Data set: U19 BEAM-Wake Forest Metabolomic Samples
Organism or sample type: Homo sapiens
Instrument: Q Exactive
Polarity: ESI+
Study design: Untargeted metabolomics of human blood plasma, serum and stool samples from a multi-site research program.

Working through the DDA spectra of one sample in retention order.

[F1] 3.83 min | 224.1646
224.165:52[C13H22NO2+ precursor] 207.158:45 206.154:278[C13H20NO+ (loss of H2O)] 188.144:177[C13H18N+ (loss of 2 H2O)] 148.112:36 146.097:108[C10H12N+ (loss of C3H10O2)] 144.110:83 143.107:878[C8H15O2+ (loss of C5H7N)] 141.959:30 136.113:28 135.100:95 134.097:999[C9H12N+ (loss of C4H10O2)] 126.100:45 125.096:506[C8H13O+ (loss of C5H9NO)] 122.097:37 113.964:31 108.089:24 108.081:43[C7H10N+] 107.086:260[C8H11+] 97.101:131[C7H13+] 95.086:24 93.070:31 85.065:47[C5H9O+] 83.086:35 82.065:30 81.070:27 71.049:87[C4H7O+] 69.034:34
The ion is C13H22NO2+. Estimated probability 1.00.

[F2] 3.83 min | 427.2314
427.231:999[C20H36NaO8+ precursor] 267.121:100[C12H20NaO5+] 239.126:64[C11H20NaO4+] 217.144:106[C11H21O4+] 211.095:279[C9H16NaO4+] 183.102:70[C10H15O3+] 163.112:52[C11H15O+] 153.091:69[C9H13O2+] 143.107:54[C8H15O2+] 133.102:73[C10H13+] 127.076:108[C7H11O2+] 125.097:164[C8H13O+] 123.081:51[C8H11O+] 121.101:60[C9H13+] 119.086:60[C9H11+] 109.102:50[C8H13+] 109.065:88[C7H9O+] 107.086:144[C8H11+] 99.044:106[C5H7O2+] 97.101:83[C7H13+] 97.065:53[C6H9O+] 95.086:70[C7H11+] 95.049:69[C6H7O+] 93.070:105[C7H9+] 85.065:51[C5H9O+] 83.049:101[C5H7O+] 81.070:108[C6H9+] 59.050:512[C3H7O+]
Likely formula C20H36O8 ([M+Na]+, ion C20H36NaO8+). Estimated probability 0.95.

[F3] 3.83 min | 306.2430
306.243:999[C19H32NO2+ precursor] 289.179:7 247.181:10 182.118:56[C10H16NO2+] 181.106:11 180.102:27[C10H14NO2+] 164.107:11[C10H14NO+] 151.076:9 138.092:20[C8H12NO+] 125.096:13[C8H13O+] 123.081:8 122.097:17[C8H12N+] 121.101:9 109.102:7 107.086:11[C8H11+] 101.060:7 97.101:10 97.065:13[C6H9O+] 95.086:12[C7H11+] 93.070:11[C7H9+] 83.086:19[C6H11+] 81.070:10[C6H9+] 81.053:10 80.050:254[C5H6N+] 69.070:20[C5H9+] 57.070:12[C4H9+] 57.034:13[C3H5O+] 55.055:15[C4H7+]
The ion is C19H32NO2+. Estimated probability 1.00.

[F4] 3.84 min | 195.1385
195.139:246[C12H19O2+ precursor] 177.128:141[C12H17O+ (loss of H2O)] 159.117:214[C12H15+ (loss of 2 H2O)] 149.133:250[C11H17+ (loss of CH2O2)] 135.117:364[C10H15+ (loss of C2H4O2)] 135.081:66[C9H11O+ (loss of C3H8O)] 133.102:345[C10H13+ (loss of C2H6O2)] 133.086:69 131.086:151[C10H11+ (loss of C2H8O2)] 121.101:145[C9H13+ (loss of C3H6O2)] 121.065:81[C8H9O+ (loss of C4H10O)] 117.070:120[C9H9+ (loss of C3H10O2)] 107.086:326[C8H11+ (loss of C4H8O2)] 105.070:79[C8H9+ (loss of C4H10O2)] 97.065:133[C6H9O+ (loss of C6H10O)] 95.086:347[C7H11+] 93.070:550[C7H9+] 91.054:253[C7H7+] 89.060:253 85.065:72[C5H9O+] 83.086:115[C6H11+] 83.049:108[C5H7O+] 81.070:999[C6H9+] 81.034:105[C5H5O+] 79.054:290[C6H7+] 69.070:184[C5H9+] 67.055:565[C5H7+] 55.055:130[C4H7+]
The ion is C12H19O2+. Estimated probability 1.00.

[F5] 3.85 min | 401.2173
401.217:314[C20H33O8+ precursor] 227.128:480[C12H19O4+] 213.112:360[C11H17O4+] 200.129:112 189.113:372[C9H17O4+] 175.097:403[C8H15O4+] 171.102:183[C9H15O3+] 168.102:156 165.091:117[C10H13O2+] 157.086:335[C8H13O3+] 153.091:133[C9H13O2+] 139.076:121[C8H11O2+] 135.081:114[C9H11O+] 125.096:756[C8H13O+] 123.081:122[C8H11O+] 111.081:459[C7H11O+] 109.102:136[C8H13+] 107.086:291[C8H11+] 99.044:231[C5H7O2+] 97.101:710[C7H13+] 95.086:213[C7H11+] 93.070:186[C7H9+] 83.086:999[C6H11+] 81.070:134[C6H9+] 69.070:180[C5H9+] 69.034:121[C4H5O+] 67.055:152[C5H7+] 55.055:406[C4H7+]
Best ion formula, uncertain: C20H33O8+. Estimated probability 0.70.

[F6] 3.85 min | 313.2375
295.227:373[C18H31O3+ (loss of H2O)] 277.217:679[C18H29O2+ (loss of 2 H2O)] 173.118:280[C9H17O3+] 155.107:294[C9H15O2+] 149.133:336[C11H17+] 149.060:999[C9H9O2+] 147.117:282[C11H15+] 139.112:337[C9H15O+] 135.117:382[C10H15+] 133.102:293[C10H13+] 125.096:354[C8H13O+] 121.102:437[C9H13+] 119.086:303[C9H11+] 114.128:561 111.081:319[C7H11O+] 109.101:616[C8H13+] 109.065:340[C7H9O+] 107.086:431[C8H11+] 97.101:283[C7H13+] 95.086:596[C7H11+] 93.070:541[C7H9+] 83.086:315[C6H11+] 81.070:733[C6H9+] 79.055:286[C6H7+] 71.086:308[C5H11+] 69.070:318[C5H9+] 67.055:627[C5H7+] 55.055:288[C4H7+]
The ion is C18H33O4+. Estimated probability 1.00.

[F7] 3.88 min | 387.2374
387.238:271[C20H35O7+ precursor] 227.128:108[C12H19O4+] 189.113:413[C9H17O4+] 183.102:293[C10H15O3+] 171.102:249[C9H15O3+] 165.091:104[C10H13O2+] 155.107:91[C9H15O2+] 153.091:127[C9H13O2+] 143.107:105[C8H15O2+] 135.081:112[C9H11O+] 126.100:99 125.097:999[C8H13O+] 123.081:163[C8H11O+] 119.086:98[C9H11+] 109.102:104[C8H13+] 107.086:413[C8H11+] 99.044:199[C5H7O2+] 97.101:913[C7H13+] 95.086:150[C7H11+] 93.070:157[C7H9+] 89.060:129[C4H9O2+] 83.086:283[C6H11+] 81.070:227[C6H9+] 79.054:223[C6H7+] 69.070:131[C5H9+] 69.034:91[C4H5O+] 67.055:158[C5H7+] 55.055:411[C4H7+]
The ion is C20H35O7+. Estimated probability 1.00.

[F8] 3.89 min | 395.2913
395.291:235[C22H39N2O4+ precursor] 378.284:88 377.280:401[C22H37N2O3+ (loss of H2O)] 360.273:67 359.270:286[C22H35N2O2+ (loss of 2 H2O)] 330.243:161[C21H32NO2+ (loss of CH7NO2)] 245.190:87[C17H25O+] 227.180:58 189.128:46[C13H17O+] 155.107:45[C9H15O2+] 151.076:57[C9H11O2+] 147.117:45[C11H15+] 147.081:70[C10H11O+] 133.101:52[C10H13+] 127.112:63[C8H15O+] 125.096:62[C8H13O+] 121.101:65[C9H13+] 119.086:49[C9H11+] 109.101:80[C8H13+] 107.086:63[C8H11+] 99.044:67[C5H7O2+] 95.086:88[C7H11+] 93.070:64[C7H9+] 88.076:128[C4H10NO+] 87.092:411[C4H11N2+] 81.070:131[C6H9+] 70.065:999[C4H8N+] 67.055:100[C5H7+]
Likely formula C22H38N2O4 ([M+H]+, ion C22H39N2O4+). Estimated probability 0.82.
